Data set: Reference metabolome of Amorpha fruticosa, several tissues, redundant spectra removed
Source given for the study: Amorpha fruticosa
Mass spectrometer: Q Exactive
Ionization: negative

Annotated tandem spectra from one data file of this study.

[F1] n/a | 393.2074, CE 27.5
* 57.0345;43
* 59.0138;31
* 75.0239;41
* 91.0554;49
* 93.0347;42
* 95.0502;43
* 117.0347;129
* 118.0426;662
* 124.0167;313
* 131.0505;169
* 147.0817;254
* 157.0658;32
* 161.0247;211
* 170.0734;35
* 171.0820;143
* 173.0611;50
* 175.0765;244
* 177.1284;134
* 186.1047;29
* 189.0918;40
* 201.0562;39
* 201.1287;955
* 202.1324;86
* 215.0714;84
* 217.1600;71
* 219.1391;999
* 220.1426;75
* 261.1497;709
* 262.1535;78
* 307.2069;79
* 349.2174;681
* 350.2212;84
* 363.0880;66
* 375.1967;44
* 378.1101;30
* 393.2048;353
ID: Composition C25H29O4-; not identified further.
Peaks: m/z 57.0345 C3H5O-; m/z 91.0554 C7H7-; m/z 93.0347 C6H5O-; m/z 95.0502 C6H7O-; m/z 117.0347 C8H5O-; m/z 118.0426 C8H6O-•; m/z 124.0167 C6H4O3-•; m/z 131.0505 C9H7O-; m/z 147.0817 C10H11O-; m/z 161.0247 C9H5O3-; m/z 171.0820 C12H11O-; m/z 173.0611 C11H9O2-; m/z 175.0765 C11H11O2-; m/z 177.1284 C12H17O-; m/z 189.0918 C12H13O2-; m/z 201.1287 C14H17O-; m/z 215.0714 C13H11O3-; m/z 217.1600 C15H21O-; m/z 219.1391 C14H19O2-; m/z 261.1497 C16H21O3-; m/z 307.2069 C22H27O-; m/z 349.2174 C24H29O2-; m/z 375.1967 C25H27O3-; m/z 393.2048 precursor

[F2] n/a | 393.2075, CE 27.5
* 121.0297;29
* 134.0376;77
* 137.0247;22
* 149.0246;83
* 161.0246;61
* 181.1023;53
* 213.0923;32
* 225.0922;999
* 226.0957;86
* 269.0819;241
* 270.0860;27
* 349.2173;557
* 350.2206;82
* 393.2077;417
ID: Composition C25H29O4-; not identified further.
Peaks: m/z 149.0246 C8H5O3-; m/z 161.0246 C9H5O3-; m/z 181.1023 C14H13-; m/z 225.0922 C15H13O2-; m/z 269.0819 C16H13O4-; m/z 349.2173 C24H29O2-; m/z 393.2077 precursor

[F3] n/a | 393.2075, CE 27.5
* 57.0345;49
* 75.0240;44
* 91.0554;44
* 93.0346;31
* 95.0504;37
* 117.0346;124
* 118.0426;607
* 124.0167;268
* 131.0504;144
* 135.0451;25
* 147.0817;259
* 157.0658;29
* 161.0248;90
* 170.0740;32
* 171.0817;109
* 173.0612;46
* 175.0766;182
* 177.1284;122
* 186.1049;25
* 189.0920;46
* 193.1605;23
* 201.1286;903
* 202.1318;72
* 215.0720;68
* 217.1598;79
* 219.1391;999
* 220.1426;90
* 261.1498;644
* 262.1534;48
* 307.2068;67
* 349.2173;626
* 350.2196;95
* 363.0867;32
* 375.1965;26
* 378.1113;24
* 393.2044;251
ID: Composition C25H29O4-; not identified further.
Peaks: m/z 57.0345 C3H5O-; m/z 91.0554 C7H7-; m/z 117.0346 C8H5O-; m/z 118.0426 C8H6O-•; m/z 124.0167 C6H4O3-•; m/z 131.0504 C9H7O-; m/z 147.0817 C10H11O-; m/z 161.0248 C9H5O3-; m/z 171.0817 C12H11O-; m/z 173.0612 C11H9O2-; m/z 175.0766 C11H11O2-; m/z 177.1284 C12H17O-; m/z 189.0920 C12H13O2-; m/z 201.1286 C14H17O-; m/z 215.0720 C13H11O3-; m/z 217.1598 C15H21O-; m/z 219.1391 C14H19O2-; m/z 261.1498 C16H21O3-; m/z 307.2068 C22H27O-; m/z 349.2173 C24H29O2-; m/z 393.2044 precursor

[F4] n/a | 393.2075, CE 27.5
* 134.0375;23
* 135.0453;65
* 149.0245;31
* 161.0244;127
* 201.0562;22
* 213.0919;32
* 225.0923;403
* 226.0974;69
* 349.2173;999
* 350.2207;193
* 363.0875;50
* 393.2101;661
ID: Not annotated.

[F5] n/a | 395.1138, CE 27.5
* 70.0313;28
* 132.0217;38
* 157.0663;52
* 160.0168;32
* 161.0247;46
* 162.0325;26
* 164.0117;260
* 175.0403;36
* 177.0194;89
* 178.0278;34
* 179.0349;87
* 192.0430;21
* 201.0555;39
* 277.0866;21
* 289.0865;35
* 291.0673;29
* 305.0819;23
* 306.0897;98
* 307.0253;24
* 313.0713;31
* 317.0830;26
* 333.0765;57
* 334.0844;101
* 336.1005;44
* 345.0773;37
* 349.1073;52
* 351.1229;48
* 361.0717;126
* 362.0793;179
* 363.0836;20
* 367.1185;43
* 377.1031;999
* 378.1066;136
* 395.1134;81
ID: Composition C22H19O7-; not identified further.
Peaks: m/z 157.0663 C11H9O-; m/z 161.0247 C9H5O3-; m/z 177.0194 C9H5O4-; m/z 179.0349 C9H7O4-; m/z 333.0765 C20H13O5-; m/z 334.0844 C20H14O5-•; m/z 361.0717 C21H13O6-; m/z 362.0793 C21H14O6-•; m/z 367.1185 C21H19O6-; m/z 377.1031 C22H17O6-; m/z 395.1134 precursor

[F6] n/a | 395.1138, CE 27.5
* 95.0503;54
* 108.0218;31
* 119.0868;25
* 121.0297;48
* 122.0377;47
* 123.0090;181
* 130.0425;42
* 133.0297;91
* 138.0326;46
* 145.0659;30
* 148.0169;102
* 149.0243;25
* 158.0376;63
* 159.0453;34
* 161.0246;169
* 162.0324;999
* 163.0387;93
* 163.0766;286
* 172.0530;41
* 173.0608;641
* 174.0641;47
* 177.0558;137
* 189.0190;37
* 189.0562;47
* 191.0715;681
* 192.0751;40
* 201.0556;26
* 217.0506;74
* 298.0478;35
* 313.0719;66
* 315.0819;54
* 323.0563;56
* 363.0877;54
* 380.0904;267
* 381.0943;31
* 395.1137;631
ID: Composition C22H19O7-; not identified further.
Peaks: m/z 95.0503 C6H7O-; m/z 121.0297 C7H5O2-; m/z 133.0297 C8H5O2-; m/z 161.0246 C9H5O3-; m/z 162.0324 C9H6O3-•; m/z 163.0766 C10H11O2-; m/z 173.0608 C11H9O2-; m/z 177.0558 C10H9O3-; m/z 189.0562 C11H9O3-; m/z 191.0715 C11H11O3-; m/z 217.0506 C12H9O4-; m/z 313.0719 C17H13O6-; m/z 323.0563 C18H11O6-; m/z 363.0877 C21H15O6-; m/z 380.0904 C21H16O7-•; m/z 395.1137 precursor

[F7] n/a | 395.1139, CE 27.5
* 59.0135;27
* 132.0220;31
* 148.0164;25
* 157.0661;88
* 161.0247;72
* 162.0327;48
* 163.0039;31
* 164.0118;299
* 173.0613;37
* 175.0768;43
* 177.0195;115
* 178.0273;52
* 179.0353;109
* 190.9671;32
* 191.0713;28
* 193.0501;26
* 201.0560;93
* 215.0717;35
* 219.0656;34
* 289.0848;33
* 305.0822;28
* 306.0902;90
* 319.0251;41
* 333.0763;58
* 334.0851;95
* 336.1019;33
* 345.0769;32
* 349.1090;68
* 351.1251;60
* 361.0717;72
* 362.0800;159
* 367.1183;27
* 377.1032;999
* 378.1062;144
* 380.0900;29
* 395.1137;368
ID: Composition C22H19O7-; not identified further.
Peaks: m/z 157.0661 C11H9O-; m/z 161.0247 C9H5O3-; m/z 175.0768 C11H11O2-; m/z 177.0195 C9H5O4-; m/z 179.0353 C9H7O4-; m/z 201.0560 C12H9O3-; m/z 349.1090 C21H17O5-; m/z 351.1251 C21H19O5-; m/z 361.0717 C21H13O6-; m/z 362.0800 C21H14O6-•; m/z 377.1032 C22H17O6-; m/z 395.1137 precursor

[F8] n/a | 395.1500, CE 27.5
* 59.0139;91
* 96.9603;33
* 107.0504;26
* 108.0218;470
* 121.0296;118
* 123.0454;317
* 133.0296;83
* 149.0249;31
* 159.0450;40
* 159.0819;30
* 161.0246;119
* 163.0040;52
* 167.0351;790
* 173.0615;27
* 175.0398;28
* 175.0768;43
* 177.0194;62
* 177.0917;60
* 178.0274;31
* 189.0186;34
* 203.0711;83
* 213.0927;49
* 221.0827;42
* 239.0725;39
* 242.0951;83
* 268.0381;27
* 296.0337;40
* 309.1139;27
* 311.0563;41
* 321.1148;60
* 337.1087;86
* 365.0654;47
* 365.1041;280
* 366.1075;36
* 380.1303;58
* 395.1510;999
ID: C23H23O6-; most likely C23H24O6 as [M-H]-. No structure assigned.
Structure candidates for C23H24O6 [M-H]-, most likely first: Dihydrorotenone, COc1cc2c(cc1OC)C1C(=O)c3ccc4c(c3OC1CO2)CC(C(C)C)O4, p=0.26; none of these, p=0.74
Peaks: m/z 59.0139 C2H3O2-; m/z 108.0218 C6H4O2-•; m/z 121.0296 C7H5O2-; m/z 123.0454 C7H7O2-; m/z 133.0296 C8H5O2-; m/z 159.0450 C10H7O2-; m/z 161.0246 C9H5O3-; m/z 167.0351 C8H7O4-; m/z 175.0768 C11H11O2-; m/z 177.0194 C9H5O4-; m/z 177.0917 C11H13O2-; m/z 203.0711 C12H11O3-; m/z 213.0927 C14H13O2-; m/z 221.0827 C12H13O4-; m/z 239.0725 C15H11O3-; m/z 242.0951 C15H14O3-•; m/z 311.0563 C17H11O6-; m/z 337.1087 C20H17O5-; m/z 365.1041 C21H17O6-; m/z 395.1510 precursor

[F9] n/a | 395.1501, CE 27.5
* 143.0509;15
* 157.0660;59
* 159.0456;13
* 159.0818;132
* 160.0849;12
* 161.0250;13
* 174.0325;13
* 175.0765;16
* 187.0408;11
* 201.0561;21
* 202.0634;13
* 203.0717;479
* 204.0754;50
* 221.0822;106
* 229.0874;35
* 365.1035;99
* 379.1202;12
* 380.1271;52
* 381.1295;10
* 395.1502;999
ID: C23H23O6-; most likely C23H24O6 as [M-H]-. No structure assigned.
Structure candidates for C23H24O6 [M-H]-, most likely first: Rotenonic acid, COc1cc2c(cc1OC)C1C(=O)c3ccc(O)c(CC=C(C)C)c3OC1CO2, p=0.21; Dihydrorotenone, COc1cc2c(cc1OC)C1C(=O)c3ccc4c(c3OC1CO2)CC(C(C)C)O4, p=0.09; none of these, p=0.70
Peaks: m/z 157.0660 C11H9O-; m/z 159.0818 C11H11O-; m/z 201.0561 C12H9O3-; m/z 203.0717 C12H11O3-; m/z 221.0822 C12H13O4-; m/z 229.0874 C14H13O3-; m/z 365.1035 C21H17O6-; m/z 380.1271 C22H20O6-•; m/z 395.1502 precursor

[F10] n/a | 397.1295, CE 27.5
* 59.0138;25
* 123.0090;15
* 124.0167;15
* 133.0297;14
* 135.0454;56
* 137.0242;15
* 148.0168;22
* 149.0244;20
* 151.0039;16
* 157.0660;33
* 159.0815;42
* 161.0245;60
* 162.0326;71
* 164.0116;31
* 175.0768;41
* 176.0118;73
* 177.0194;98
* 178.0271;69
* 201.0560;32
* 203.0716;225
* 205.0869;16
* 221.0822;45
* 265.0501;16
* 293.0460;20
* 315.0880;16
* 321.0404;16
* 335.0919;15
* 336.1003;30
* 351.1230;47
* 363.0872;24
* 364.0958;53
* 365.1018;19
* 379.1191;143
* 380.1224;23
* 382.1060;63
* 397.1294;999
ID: Composition C22H21O7-; not identified further.
Peaks: m/z 59.0138 C2H3O2-; m/z 133.0297 C8H5O2-; m/z 135.0454 C8H7O2-; m/z 137.0242 C7H5O3-; m/z 149.0244 C8H5O3-; m/z 157.0660 C11H9O-; m/z 159.0815 C11H11O-; m/z 161.0245 C9H5O3-; m/z 162.0326 C9H6O3-•; m/z 175.0768 C11H11O2-; m/z 177.0194 C9H5O4-; m/z 178.0271 C9H6O4-•; m/z 201.0560 C12H9O3-; m/z 203.0716 C12H11O3-; m/z 205.0869 C12H13O3-; m/z 221.0822 C12H13O4-; m/z 265.0501 C16H9O4-; m/z 293.0460 C17H9O5-; m/z 315.0880 C17H15O6-; m/z 336.1003 C20H16O5-•; m/z 363.0872 C21H15O6-; m/z 364.0958 C21H16O6-•; m/z 379.1191 C22H19O6-; m/z 382.1060 C21H18O7-•; m/z 397.1294 precursor

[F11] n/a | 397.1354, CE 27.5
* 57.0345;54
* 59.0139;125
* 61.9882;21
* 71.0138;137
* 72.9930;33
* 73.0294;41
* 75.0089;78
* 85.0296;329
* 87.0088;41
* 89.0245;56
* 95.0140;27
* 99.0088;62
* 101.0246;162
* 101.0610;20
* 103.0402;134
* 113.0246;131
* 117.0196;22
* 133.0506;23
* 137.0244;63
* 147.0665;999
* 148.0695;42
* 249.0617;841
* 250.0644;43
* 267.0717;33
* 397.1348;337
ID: Composition C15H25O12-; not identified further.
Peaks: m/z 57.0345 C3H5O-; m/z 59.0139 C2H3O2-; m/z 71.0138 C3H3O2-; m/z 73.0294 C3H5O2-; m/z 75.0089 C2H3O3-; m/z 85.0296 C4H5O2-; m/z 87.0088 C3H3O3-; m/z 89.0245 C3H5O3-; m/z 99.0088 C4H3O3-; m/z 101.0246 C4H5O3-; m/z 103.0402 C4H7O3-; m/z 113.0246 C5H5O3-; m/z 137.0244 C7H5O3-; m/z 147.0665 C6H11O4-; m/z 249.0617 C9H13O8-; m/z 397.1348 precursor

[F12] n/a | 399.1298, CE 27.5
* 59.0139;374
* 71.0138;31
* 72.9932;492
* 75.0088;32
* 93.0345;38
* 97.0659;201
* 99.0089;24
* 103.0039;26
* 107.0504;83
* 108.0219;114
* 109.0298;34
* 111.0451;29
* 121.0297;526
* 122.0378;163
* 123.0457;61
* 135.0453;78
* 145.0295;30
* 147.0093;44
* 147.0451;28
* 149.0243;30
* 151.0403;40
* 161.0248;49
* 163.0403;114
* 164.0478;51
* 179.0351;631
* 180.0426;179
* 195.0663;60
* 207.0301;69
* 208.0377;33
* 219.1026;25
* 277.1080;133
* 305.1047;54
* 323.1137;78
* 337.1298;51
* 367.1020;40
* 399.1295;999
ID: C18H23O10-; most likely C18H24O10 as [M-H]-. No structure assigned.
Peaks: m/z 59.0139 C2H3O2-; m/z 71.0138 C3H3O2-; m/z 72.9932 C2HO3-; m/z 75.0088 C2H3O3-; m/z 93.0345 C6H5O-; m/z 97.0659 C6H9O-; m/z 103.0039 C3H3O4-; m/z 107.0504 C7H7O-; m/z 108.0219 C6H4O2-•; m/z 109.0298 C6H5O2-; m/z 111.0451 C6H7O2-; m/z 121.0297 C7H5O2-; m/z 122.0378 C7H6O2-•; m/z 123.0457 C7H7O2-; m/z 135.0453 C8H7O2-; m/z 145.0295 C9H5O2-; m/z 147.0451 C9H7O2-; m/z 149.0243 C8H5O3-; m/z 151.0403 C8H7O3-; m/z 161.0248 C9H5O3-; m/z 163.0403 C9H7O3-; m/z 179.0351 C9H7O4-; m/z 180.0426 C9H8O4-•; m/z 195.0663 C10H11O4-; m/z 207.0301 C10H7O5-; m/z 277.1080 C15H17O5-; m/z 323.1137 C16H19O7-; m/z 337.1298 C17H21O7-; m/z 399.1295 precursor
